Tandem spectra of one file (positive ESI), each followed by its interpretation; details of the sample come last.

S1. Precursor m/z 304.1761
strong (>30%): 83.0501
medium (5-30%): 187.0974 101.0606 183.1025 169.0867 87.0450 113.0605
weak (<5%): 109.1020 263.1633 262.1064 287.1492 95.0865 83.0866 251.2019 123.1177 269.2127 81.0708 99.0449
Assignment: Ion C14H26NO6+, likely [M+NH4]+ of C14H22O6; structure open. RT = 6.0 min

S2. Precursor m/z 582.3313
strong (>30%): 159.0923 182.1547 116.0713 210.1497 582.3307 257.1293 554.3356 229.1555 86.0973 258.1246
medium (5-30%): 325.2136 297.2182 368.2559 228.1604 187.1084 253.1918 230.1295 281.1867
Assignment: Ion C31H44N5O6+, likely [M+H]+ of C31H43N5O6; structure open. Class: Peptidomimetics. RT = 6.0 min

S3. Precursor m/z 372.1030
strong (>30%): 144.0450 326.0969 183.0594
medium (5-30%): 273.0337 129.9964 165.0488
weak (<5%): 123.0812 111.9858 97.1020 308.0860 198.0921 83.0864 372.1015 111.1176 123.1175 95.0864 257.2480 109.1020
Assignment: Ion C18H18N3O4S+, likely [M+H]+ of C18H17N3O4S; structure open. Class: Indoles and derivatives. RT = 6.1 min.
Ranked candidates for C18H17N3O4S [M+H]+: CC(C)C(NC(=O)c1csc(C(=O)c2c[nH]c3ccccc23)n1)C(=O)O (in silico): 0.23; other: 0.77

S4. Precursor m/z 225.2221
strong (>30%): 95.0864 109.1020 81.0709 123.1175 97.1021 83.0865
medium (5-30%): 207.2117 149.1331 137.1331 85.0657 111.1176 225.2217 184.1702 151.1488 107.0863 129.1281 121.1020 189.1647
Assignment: Ion formula C15H29O+; adduct and structure open. RT = 6.2 min

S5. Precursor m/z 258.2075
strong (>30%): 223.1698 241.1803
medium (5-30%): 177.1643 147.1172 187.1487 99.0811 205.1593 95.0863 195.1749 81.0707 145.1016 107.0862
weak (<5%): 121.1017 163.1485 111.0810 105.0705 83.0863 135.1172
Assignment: Ion formula C14H28NO3+; adduct and structure open. RT = 6.1 min

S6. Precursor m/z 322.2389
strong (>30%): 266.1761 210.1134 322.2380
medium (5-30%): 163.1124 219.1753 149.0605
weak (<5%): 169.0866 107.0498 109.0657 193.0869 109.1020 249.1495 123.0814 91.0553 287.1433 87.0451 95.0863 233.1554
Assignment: Ion C19H32NO3+, likely [M+H]+ of C19H31NO3; structure open. RT = 6.2 min.
Ranked candidates for C19H31NO3 [M+H]+: CC(C)(C)c1cc(CCC(=O)NCCO)cc(C(C)(C)C)c1O: 0.13; CC(C)(C)c1cc(CCC(=O)OCCN)cc(C(C)(C)C)c1O (in silico): 0.04; other: 0.83

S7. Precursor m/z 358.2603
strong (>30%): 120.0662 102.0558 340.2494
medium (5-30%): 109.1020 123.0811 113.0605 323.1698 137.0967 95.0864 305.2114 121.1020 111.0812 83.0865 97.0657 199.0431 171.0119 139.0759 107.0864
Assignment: Ion C19H36NO5+, likely [M+H]+ of C19H35NO5; structure open. RT = 6.1 min

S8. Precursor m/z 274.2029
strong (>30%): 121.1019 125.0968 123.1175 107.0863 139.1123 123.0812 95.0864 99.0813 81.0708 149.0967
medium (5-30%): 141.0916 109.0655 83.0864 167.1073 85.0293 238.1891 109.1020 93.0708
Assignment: Ion C14H28NO4+, likely [M+NH4]+ of C14H24O4; structure open. RT = 6.1 min

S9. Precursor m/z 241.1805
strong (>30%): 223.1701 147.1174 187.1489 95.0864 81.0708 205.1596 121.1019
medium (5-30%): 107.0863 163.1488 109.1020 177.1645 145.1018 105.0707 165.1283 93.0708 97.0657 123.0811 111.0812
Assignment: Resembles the [M+H]+ spectrum of FA 18:2;O (m/z 297.2424); the precursor differs by -C4H8. Formula C14H24O3, [M+H]+. Suggests C4H8 fewer (shorter chain). The link is tentative. RT = 6.2 min

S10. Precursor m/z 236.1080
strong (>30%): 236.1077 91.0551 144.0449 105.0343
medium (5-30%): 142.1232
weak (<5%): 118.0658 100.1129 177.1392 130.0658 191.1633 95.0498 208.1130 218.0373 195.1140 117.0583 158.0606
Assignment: Ion formula C16H14NO+; adduct and structure open. RT = 6.1 min

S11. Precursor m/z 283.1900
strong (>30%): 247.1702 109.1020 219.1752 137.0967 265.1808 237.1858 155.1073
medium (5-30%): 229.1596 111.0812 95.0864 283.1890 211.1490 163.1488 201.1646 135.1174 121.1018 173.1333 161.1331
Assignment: Ion formula C16H27O4+; adduct and structure open. RT = 6.0 min

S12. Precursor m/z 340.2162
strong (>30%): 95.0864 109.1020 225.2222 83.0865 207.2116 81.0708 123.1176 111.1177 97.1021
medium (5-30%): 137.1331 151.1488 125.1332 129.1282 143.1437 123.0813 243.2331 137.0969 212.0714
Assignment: Ion C15H34NO5S+, likely [M+NH4]+ of C15H30O5S; structure open. RT = 6.1 min

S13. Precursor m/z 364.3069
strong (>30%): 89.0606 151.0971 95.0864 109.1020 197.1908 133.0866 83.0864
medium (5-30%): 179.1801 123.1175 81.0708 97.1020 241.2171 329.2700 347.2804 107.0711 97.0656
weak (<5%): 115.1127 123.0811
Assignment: Ion C19H42NO5+, likely [M+NH4]+ of C19H38O5; structure open. RT = 6.2 min

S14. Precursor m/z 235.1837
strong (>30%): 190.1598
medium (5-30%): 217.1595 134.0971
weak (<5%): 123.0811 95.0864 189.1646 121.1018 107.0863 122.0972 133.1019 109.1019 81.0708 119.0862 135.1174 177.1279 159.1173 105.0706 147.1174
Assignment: No annotation. RT = 6.0 min

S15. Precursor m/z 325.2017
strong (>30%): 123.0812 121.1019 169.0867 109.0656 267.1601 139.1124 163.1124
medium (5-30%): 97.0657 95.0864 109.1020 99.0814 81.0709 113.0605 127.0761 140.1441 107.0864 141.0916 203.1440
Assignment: Ion formula C18H29O5+; adduct and structure open. RT = 6.2 min

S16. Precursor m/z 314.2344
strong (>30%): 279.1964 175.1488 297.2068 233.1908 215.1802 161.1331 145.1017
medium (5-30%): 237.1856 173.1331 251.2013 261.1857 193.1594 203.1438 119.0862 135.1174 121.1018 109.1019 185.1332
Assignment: Ion C17H32NO4+, likely [M+NH4]+ of C17H28O4; structure open. RT = 6.0 min

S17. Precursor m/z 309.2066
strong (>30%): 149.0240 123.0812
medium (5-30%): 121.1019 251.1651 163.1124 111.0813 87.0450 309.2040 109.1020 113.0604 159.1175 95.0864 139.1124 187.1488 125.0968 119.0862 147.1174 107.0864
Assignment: Best ion formula, uncertain: C18H29O4+. RT = 6.2 min

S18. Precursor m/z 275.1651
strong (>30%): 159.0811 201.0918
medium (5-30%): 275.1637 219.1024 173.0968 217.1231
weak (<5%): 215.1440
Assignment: Ion formula C17H23O3+; adduct and structure open. RT = 6.2 min

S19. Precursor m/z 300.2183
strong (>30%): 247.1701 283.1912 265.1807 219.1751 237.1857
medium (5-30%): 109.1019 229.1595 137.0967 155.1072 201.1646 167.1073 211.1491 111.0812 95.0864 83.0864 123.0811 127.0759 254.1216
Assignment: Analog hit: Isolactarorufin | CC1(C)CC2C(C1)C(C)(O)C13CC1(COC3=O)C2O | [M+NH4]+ | delta +16.0313 | +CH4. Likely C16H26O4, observed as [M+NH4]+. The formula is firmer than the structure. RT = 6.1 min

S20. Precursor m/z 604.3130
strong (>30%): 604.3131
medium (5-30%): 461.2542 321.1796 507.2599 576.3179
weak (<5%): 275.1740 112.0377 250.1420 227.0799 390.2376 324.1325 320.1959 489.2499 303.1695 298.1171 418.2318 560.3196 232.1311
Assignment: Ion C31H43N5NaO6+, likely [M+Na]+ of C31H43N5O6; structure open. Class: Peptidomimetics. RT = 6.0 min

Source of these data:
The study covers: Epicoccum, Bacillus
Mass spectrometer: Q Exactive
Preparation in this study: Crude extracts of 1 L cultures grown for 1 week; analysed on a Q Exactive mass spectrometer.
Time: 1 week
Material: crude extract of culture
Dataset: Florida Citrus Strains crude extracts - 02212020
Tags: citrus
Accession: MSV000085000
